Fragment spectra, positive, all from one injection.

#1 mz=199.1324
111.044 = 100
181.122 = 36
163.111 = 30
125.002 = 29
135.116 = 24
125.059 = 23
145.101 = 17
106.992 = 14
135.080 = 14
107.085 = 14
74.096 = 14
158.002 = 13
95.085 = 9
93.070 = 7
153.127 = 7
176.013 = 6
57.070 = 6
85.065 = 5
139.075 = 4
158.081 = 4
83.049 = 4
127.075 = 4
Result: Ion formula C11H19O3+; adduct and structure open. Observed at 8.5 min.
Assigned peaks: m/z 57.070 C4H9+; m/z 83.049 C5H7O+; m/z 85.065 C5H9O+; m/z 93.070 C7H9+; m/z 95.085 C7H11+; m/z 107.085 C8H11+ loss of C3H8O3; m/z 111.044 C6H7O2+ loss of C5H12O; m/z 125.059 C7H9O2+ loss of C4H10O; m/z 135.080 C9H11O+ loss of C2H8O2; m/z 135.116 C10H15+ loss of CH2O2 + H2O; m/z 139.075 C8H11O2+ loss of C3H8O; m/z 145.101 C11H13+ loss of 3 H2O; m/z 153.127 C10H17O+ loss of CH2O2; m/z 163.111 C11H15O+ loss of 2 H2O; m/z 181.122 C11H17O2+ loss of H2O

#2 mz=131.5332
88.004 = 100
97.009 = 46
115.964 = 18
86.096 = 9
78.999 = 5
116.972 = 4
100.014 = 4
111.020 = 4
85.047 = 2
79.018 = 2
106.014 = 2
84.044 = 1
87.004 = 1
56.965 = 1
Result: No annotation. Observed at 9.3 min.

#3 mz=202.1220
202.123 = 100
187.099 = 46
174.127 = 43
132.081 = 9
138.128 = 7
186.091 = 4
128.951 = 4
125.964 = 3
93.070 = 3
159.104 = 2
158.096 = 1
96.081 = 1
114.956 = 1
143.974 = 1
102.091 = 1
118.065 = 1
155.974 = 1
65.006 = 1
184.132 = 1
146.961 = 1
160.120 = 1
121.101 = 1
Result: Ion formula C13H16NO+; adduct and structure open. Observed at 9.3 min.
Assigned peaks: m/z 93.070 C7H9+; m/z 132.081 C9H10N+ loss of C4H6O; m/z 174.127 C12H16N+ loss of CO; m/z 186.091 C12H12NO+ loss of CH4; m/z 187.099 C12H13NO+•; m/z 202.123 precursor

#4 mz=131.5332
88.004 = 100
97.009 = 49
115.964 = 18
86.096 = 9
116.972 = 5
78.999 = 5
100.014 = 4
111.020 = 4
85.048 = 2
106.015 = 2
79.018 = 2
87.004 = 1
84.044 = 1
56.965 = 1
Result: No annotation. Observed at 9.8 min.

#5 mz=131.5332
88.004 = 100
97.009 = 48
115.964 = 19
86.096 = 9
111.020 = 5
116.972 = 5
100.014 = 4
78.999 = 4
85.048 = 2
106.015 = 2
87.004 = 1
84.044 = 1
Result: Unassigned. Observed at 10.2 min.

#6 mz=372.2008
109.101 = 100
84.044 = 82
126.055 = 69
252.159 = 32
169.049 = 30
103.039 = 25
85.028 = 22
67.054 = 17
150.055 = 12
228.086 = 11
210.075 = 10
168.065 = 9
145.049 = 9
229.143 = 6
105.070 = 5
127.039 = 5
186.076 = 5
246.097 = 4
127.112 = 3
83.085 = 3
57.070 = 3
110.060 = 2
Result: Best ion formula, uncertain: C18H30NO7+. Observed at 10.4 min.
Assigned peaks: m/z 67.054 C5H7+; m/z 84.044 C4H6NO+; m/z 85.028 C4H5O2+; m/z 103.039 C4H7O3+; m/z 105.070 C8H9+; m/z 109.101 C8H13+; m/z 126.055 C6H8NO2+; m/z 127.039 C6H7O3+; m/z 145.049 C6H9O4+; m/z 150.055 C8H8NO2+; m/z 168.065 C8H10NO3+; m/z 169.049 C8H9O4+; m/z 186.076 C8H12NO4+; m/z 210.075 C10H12NO4+; m/z 228.086 C10H14NO5+; m/z 229.143 C12H21O4+; m/z 246.097 C10H16NO6+; m/z 252.159 C14H22NO3+

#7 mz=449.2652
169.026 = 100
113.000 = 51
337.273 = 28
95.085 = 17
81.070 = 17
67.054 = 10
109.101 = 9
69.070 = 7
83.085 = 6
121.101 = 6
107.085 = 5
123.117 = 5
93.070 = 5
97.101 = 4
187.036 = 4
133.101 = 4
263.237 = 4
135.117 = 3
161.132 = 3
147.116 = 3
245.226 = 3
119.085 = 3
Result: Likely formula C22H41O7P ([M+H]+, ion C22H42O7P+). Observed at 10.4 min.
Possible structures for C22H41O7P [M+H]+ (probability): CCCCCC=CCC=CCCCCCCCC(=O)OCC(O)COP(=O)(O)OC 44%; CCCCCC=CCC=CCCCCCCCC(=O)OC(CO)COP(=O)(O)OC (in silico) 5%; none of these 51%
Assigned peaks: m/z 67.054 C5H7+; m/z 69.070 C5H9+; m/z 81.070 C6H9+; m/z 83.085 C6H11+; m/z 93.070 C7H9+; m/z 95.085 C7H11+; m/z 97.101 C7H13+; m/z 107.085 C8H11+; m/z 109.101 C8H13+; m/z 113.000 CH6O4P+; m/z 121.101 C9H13+; m/z 123.117 C9H15+; m/z 169.026 C4H10O5P+; m/z 187.036 C4H12O6P+; m/z 337.273 C21H37O3+

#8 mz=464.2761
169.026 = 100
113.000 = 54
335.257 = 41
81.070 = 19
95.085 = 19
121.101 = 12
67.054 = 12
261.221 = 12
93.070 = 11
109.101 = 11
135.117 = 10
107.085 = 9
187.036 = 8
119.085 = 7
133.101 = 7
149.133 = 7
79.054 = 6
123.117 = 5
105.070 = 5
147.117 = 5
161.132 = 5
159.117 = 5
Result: Likely formula C22H39O7P ([M+NH4]+, ion C22H43NO7P+). Observed at 10.5 min.
Possible structures for C22H39O7P [M+NH4]+ (probability): CCC=CCC=CCC=CCCCCCCCC(=O)OCC(O)COP(=O)(O)OC (in silico) 16%; CCC=CCC=CCC=CCCCCCCCC(=O)OC(CO)COP(=O)(O)OC (in silico) 3%; none of these 81%
Assigned peaks: m/z 67.054 C5H7+; m/z 79.054 C6H7+; m/z 81.070 C6H9+; m/z 93.070 C7H9+; m/z 95.085 C7H11+; m/z 105.070 C8H9+; m/z 107.085 C8H11+; m/z 109.101 C8H13+; m/z 113.000 CH6O4P+; m/z 119.085 C9H11+; m/z 121.101 C9H13+; m/z 123.117 C9H15+; m/z 133.101 C10H13+; m/z 135.117 C10H15+; m/z 147.117 C11H15+; m/z 149.133 C11H17+; m/z 159.117 C12H15+; m/z 161.132 C12H17+; m/z 169.026 C4H10O5P+; m/z 187.036 C4H12O6P+; m/z 261.221 C18H29O+; m/z 335.257 C21H35O3+

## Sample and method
Organism or sample type: Nicotiana benthamiana
Instrument: Q Exactive
Preparation in this study: Leaf extracts from infiltrated N. benthamiana analyzed by LC-MS/MS on a Q Exactive; 10 ul injection.
Treatment: no labeled substrate
Material: leaf
Genotype: expressing PmCHS
Title: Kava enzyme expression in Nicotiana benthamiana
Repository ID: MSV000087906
